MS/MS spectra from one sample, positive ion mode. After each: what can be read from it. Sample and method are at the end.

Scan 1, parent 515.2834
+ (below 5%): [140.068 [C5H11NNaO2+] 150.048 234.162 306.217 334.202 [C19H28NO4+] 334.224]
++ (5-25%): [253.151 [C8H21N4O5+]]
+++ (above 25% of base peak): [352.220 [C16H31N3NaO4+] 515.281 [C25H40N4NaO6+ precursor]]
Interpretation: C25H40N4NaO6+; most likely C25H40N4O6 as [M+Na]+. No structure assigned. Another ion of the same compound would help confirm this. It comes off at 15.9 min.

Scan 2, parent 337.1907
+ (below 5%): [190.063 247.093]
++ (5-25%): [91.050 [C2H7N2O2+] 119.052 151.075 [C9H11O2+] 244.122 263.097 276.133 290.117 305.151 320.146 320.158 325.282]
+++ (above 25% of base peak): [278.119 [C18H16NO2+ (C3H9N lost)] 308.167 [C20H22NO2+ (CH3N lost)] 320.173]
Interpretation: Composition C21H25N2O2+; not identified further. It comes off at 16.5 min.

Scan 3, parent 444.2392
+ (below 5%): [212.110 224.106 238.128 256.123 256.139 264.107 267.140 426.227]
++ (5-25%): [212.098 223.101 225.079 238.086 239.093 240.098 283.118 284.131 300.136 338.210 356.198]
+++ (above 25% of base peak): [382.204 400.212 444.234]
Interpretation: No annotation. It comes off at 16.2 min.

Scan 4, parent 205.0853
+ (below 5%): [95.085 107.080 135.110 149.134]
++ (5-25%): [55.055 [C4H7+] 55.936 65.039 [C5H5+] 77.037 81.073 91.056 93.072 100.936 107.089 109.099 117.070 [C9H9+ (C3H4O3 lost)]]
+++ (above 25% of base peak): [67.061 87.045 [C4H7O2+] 121.027 149.025 [C8H5O3+ (C4H8 lost)] 187.077]
Interpretation: Composition C12H13O3+; not identified further. It comes off at 15.8 min.

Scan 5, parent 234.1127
+ (below 5%): [84.077 156.103]
++ (5-25%): [51.026 79.054 [C6H7+] 83.053 84.959 111.045 [C6H7O2+]]
+++ (above 25% of base peak): [77.040 [C6H5+] 103.054 [C8H7+] 105.071 [C8H9+]]
Interpretation: Composition C13H16NO3+; not identified further. It comes off at 16.3 min.

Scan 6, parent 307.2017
+ (below 5%): [82.987 98.982 103.053 105.074 110.973 135.078 136.112 177.091 215.024]
++ (5-25%): [69.072]
+++ (above 25% of base peak): [86.097 [C5H12N+] 120.081 [C8H10N+] 194.117 [C11H16NO2+]]
Interpretation: C17H27N2O3+; most likely C17H26N2O3 as [M+H]+. No structure assigned. Likely class: Carboxylic acids and derivatives. It comes off at 16.1 min.
Structure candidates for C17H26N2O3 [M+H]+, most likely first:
- 0.07 CCOC(=O)C(Cc1ccccc1)NC(=O)C(N)CC(C)C
- 0.06 CCOC(=O)C(Cc1ccccc1)NC(=O)C(N)C(C)CC (in silico)
- 0.87 something else

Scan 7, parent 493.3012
+ (below 5%): [55.057 235.146 380.224 447.305]
++ (5-25%): [136.075 [C8H10NO+] 165.055 [C9H9O3+] 171.149 [C9H19N2O+] 199.142 267.209 [C15H27N2O2+]]
+++ (above 25% of base peak): [72.083 86.097 [C5H12N+] 182.081 [C9H12NO3+] 185.164 [C10H21N2O+] 213.160 [C11H21N2O2+] 281.149 [C14H21N2O4+] 312.230 [C16H30N3O3+] 493.299 [C25H41N4O6+ precursor]]
Interpretation: C25H41N4O6+; most likely C25H40N4O6 as [M+H]+. No structure assigned. Likely class: Polypeptides. It comes off at 15.9 min.
Structure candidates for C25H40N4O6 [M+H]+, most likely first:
- 0.08 CC(C)CC(N)C(=O)NC(C(=O)NC(C(=O)NC(Cc1ccc(O)cc1)C(=O)O)C(C)C)C(C)C (in silico)
- 0.04 CCC(C)C(N)C(=O)NC(C(=O)NC(C(=O)NC(Cc1ccc(O)cc1)C(=O)O)C(C)C)C(C)C (in silico)
- 0.88 something else

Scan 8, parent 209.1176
+ (below 5%): [57.034 65.040 69.037 132.903 150.067]
++ (5-25%): [67.055 [C5H7+] 99.044 [C5H7O2+] 149.907 209.120 [C12H17O3+ precursor]]
+++ (above 25% of base peak): [165.092 [C10H13O2+ (C2H4O lost)]]
Interpretation: Composition C12H17O3+; not identified further. It comes off at 16.3 min.

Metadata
Source given for the study: vinegar
MS platform: Agilent 5977B,  TripleTOF5600
Sample: material: commercial vinegar
Project: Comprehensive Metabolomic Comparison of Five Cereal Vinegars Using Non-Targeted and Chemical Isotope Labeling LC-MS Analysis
Keywords: GC-MS, LC-MS
